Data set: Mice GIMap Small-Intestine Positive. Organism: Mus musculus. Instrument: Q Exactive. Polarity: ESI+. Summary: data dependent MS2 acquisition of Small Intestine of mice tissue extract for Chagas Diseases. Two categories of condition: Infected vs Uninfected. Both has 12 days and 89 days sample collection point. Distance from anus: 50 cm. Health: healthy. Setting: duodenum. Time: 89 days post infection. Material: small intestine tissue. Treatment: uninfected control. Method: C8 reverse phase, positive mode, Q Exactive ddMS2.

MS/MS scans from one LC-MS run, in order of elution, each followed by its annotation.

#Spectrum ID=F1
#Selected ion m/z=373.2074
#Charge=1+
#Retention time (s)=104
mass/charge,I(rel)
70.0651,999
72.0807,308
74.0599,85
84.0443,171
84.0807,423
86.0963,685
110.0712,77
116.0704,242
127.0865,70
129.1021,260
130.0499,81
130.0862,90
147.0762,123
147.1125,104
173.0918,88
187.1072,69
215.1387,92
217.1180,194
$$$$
Fragment formulas: 129.1021 C6H13N2O+, 116.0704 C5H10NO2+, 86.0963 C5H12N+, 84.0807 C5H10N+, 72.0807 C4H10N+, 70.0651 C4H8N+. Level 4: C16H28N4O6 | [M+H]+.

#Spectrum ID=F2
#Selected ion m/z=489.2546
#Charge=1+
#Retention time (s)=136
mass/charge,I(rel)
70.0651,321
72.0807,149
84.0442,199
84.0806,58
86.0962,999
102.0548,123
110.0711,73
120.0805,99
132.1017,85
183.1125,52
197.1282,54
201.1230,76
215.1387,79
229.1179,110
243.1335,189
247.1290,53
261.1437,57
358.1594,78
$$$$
Fragment formulas: 243.1335 C11H19N2O4+, 102.0548 C4H8NO2+, 86.0962 C5H12N+, 84.0442 C4H6NO+, 72.0807 C4H10N+, 70.0651 C4H8N+. Likely formula C21H36N4O9 ([M+H]+, ion C21H37N4O9+). Class: Polypeptides.

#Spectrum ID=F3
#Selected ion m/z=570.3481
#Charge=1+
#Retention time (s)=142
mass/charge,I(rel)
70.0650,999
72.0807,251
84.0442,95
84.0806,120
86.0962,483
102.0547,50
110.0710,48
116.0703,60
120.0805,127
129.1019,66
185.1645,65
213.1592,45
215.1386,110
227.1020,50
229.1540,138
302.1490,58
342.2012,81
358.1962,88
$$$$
Main product ions: 86.0962 C5H12N+, 70.0650 C4H8N+. Likely formula C27H47N5O8 ([M+H]+, ion C27H48N5O8+).

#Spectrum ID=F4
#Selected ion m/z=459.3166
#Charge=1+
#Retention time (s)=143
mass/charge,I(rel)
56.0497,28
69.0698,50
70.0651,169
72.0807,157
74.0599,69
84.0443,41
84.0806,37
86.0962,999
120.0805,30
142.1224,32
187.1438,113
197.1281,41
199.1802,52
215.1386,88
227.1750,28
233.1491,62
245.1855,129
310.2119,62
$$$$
Peaks explained: 245.1855 C12H25N2O3+, 86.0962 C5H12N+, 72.0807 C4H10N+, 70.0651 C4H8N+. Likely formula C22H42N4O6 ([M+H]+, ion C22H43N4O6+). Class: Polypeptides.

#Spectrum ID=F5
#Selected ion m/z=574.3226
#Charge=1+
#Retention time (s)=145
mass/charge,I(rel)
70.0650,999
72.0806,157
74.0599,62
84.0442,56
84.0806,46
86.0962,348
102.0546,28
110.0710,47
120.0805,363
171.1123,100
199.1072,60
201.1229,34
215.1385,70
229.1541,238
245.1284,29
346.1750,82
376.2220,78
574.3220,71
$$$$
Fragments: 229.1541 C11H21N2O3+, 171.1123 C8H15N2O2+, 120.0805 C8H10N+, 86.0962 C5H12N+, 72.0806 C4H10N+, 70.0650 C4H8N+. Likely formula C29H43N5O7 ([M+H]+, ion C29H44N5O7+). Class: Polypeptides.

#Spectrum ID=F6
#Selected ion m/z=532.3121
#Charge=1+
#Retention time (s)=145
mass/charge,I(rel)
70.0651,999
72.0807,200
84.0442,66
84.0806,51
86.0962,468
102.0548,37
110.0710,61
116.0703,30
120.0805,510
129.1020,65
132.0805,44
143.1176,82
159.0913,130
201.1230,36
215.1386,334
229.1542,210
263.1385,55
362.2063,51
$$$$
Assigned ions: 120.0805 C8H10N+, 86.0962 C5H12N+, 70.0651 C4H8N+. Likely formula C27H41N5O6 ([M+H]+, ion C27H42N5O6+). Class: Polypeptides.
Possible structures for C27H41N5O6 [M+H]+ (probability): CCC(C)C(NC(=O)CN)C(=O)NC(Cc1ccccc1)C(=O)N1CCCC1C(=O)NC(C(=O)O)C(C)C (in silico) (0.18); other (0.82)

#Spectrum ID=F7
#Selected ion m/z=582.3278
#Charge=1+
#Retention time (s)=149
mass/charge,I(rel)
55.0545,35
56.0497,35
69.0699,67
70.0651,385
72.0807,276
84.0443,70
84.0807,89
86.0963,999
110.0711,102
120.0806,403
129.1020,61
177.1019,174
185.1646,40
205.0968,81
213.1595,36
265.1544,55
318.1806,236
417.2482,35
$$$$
Assigned ions: 120.0806 C8H10N+, 86.0963 C5H12N+. Likely formula C31H43N5O6 ([M+H]+, ion C31H44N5O6+).
Possible structures for C31H43N5O6 [M+H]+ (probability): CCC(C)C(NC(=O)C(Cc1ccccc1)NC(=O)CN)C(=O)NC(C(=O)NC(Cc1ccccc1)C(=O)O)C(C)C (in silico) (0.20); other (0.80)

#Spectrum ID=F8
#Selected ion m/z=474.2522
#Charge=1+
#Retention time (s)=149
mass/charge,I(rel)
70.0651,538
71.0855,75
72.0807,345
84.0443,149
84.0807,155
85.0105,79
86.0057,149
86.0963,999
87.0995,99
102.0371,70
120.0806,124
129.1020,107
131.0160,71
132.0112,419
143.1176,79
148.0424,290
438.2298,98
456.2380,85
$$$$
Main product ions: 132.0112 C4H6NO2S+, 86.0963 C5H12N+, 72.0807 C4H10N+, 70.0651 C4H8N+. Composition C23H40NO7S+; not identified further.

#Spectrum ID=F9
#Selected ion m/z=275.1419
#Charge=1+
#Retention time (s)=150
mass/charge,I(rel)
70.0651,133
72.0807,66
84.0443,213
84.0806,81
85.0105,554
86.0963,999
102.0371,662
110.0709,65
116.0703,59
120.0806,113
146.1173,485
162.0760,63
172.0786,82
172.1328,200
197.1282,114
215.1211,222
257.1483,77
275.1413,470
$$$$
Fragment formulas: 102.0371 C4H8NS+, 86.0963 C5H12N+, 85.0105 C4H5S+. Likely formula C12H22N2O3S ([M+H]+, ion C12H23N2O3S+). Class: Carboxylic acids and derivatives.

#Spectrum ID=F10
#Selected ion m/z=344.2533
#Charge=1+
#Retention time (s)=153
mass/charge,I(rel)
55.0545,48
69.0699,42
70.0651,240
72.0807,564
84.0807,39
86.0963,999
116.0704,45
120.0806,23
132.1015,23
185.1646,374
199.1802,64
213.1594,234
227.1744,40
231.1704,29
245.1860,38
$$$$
Main product ions: 185.1646 C10H21N2O+, 86.0963 C5H12N+, 72.0807 C4H10N+, 70.0651 C4H8N+. Composition C17H34N3O4+; not identified further. Class: Polypeptides.

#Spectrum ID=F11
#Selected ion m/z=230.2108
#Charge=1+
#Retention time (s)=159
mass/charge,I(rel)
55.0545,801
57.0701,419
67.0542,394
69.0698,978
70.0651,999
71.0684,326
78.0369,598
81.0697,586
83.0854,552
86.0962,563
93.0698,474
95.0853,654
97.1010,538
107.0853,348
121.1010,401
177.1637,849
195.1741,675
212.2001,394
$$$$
Assigned ions: 195.1741 C13H23O+, 177.1637 C13H21+, 95.0853 C7H11+, 81.0697 C6H9+, 69.0698 C5H9+, 55.0545 C4H7+. Composition C13H28NO2+; not identified further.

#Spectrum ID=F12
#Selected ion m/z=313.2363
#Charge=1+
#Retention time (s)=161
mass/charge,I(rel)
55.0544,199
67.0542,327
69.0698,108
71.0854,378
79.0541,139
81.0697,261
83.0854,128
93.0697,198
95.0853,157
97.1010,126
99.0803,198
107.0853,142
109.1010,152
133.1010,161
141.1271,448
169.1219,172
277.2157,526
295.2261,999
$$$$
Fragments: 295.2261 C18H31O3+, 277.2157 C18H29O2+. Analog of FA 18:2;O; mass difference +15.9949, +O. Ion C18H33O4+, neutral C18H32O4. The scaffold is a hypothesis.

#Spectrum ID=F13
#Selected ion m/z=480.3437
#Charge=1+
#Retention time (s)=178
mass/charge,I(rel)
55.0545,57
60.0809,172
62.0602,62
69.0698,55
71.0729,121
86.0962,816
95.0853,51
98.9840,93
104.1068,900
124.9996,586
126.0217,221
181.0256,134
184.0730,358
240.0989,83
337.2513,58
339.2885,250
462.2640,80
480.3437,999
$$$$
Fragments: 124.9996 C2H6O4P+, 104.1068 C5H14NO+, 86.0962 C5H12N+. Likely formula C24H50NO6P ([M+H]+, ion C24H51NO6P+). Class: Glycerophospholipids.

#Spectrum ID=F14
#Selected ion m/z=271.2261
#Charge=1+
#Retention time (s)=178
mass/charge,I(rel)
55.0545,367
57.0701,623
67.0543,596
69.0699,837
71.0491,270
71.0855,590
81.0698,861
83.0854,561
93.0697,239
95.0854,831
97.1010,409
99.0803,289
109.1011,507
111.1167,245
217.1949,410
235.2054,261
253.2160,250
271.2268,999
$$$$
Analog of FA 16:1; mass difference +15.9949, +O. So [M+H]+ of C16H30O3. Reads as an extra oxygen (hydroxylated or oxidized form). The link is tentative.

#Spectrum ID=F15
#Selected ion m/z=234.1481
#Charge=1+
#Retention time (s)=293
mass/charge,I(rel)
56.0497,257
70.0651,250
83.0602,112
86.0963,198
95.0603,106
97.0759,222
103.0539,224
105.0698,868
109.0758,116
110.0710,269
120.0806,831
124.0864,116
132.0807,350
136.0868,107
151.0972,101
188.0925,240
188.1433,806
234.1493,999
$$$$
Fragments: 188.1433 C13H18N+, 120.0806 C8H10N+, 105.0698 C8H9+. Composition C14H20NO2+; not identified further.
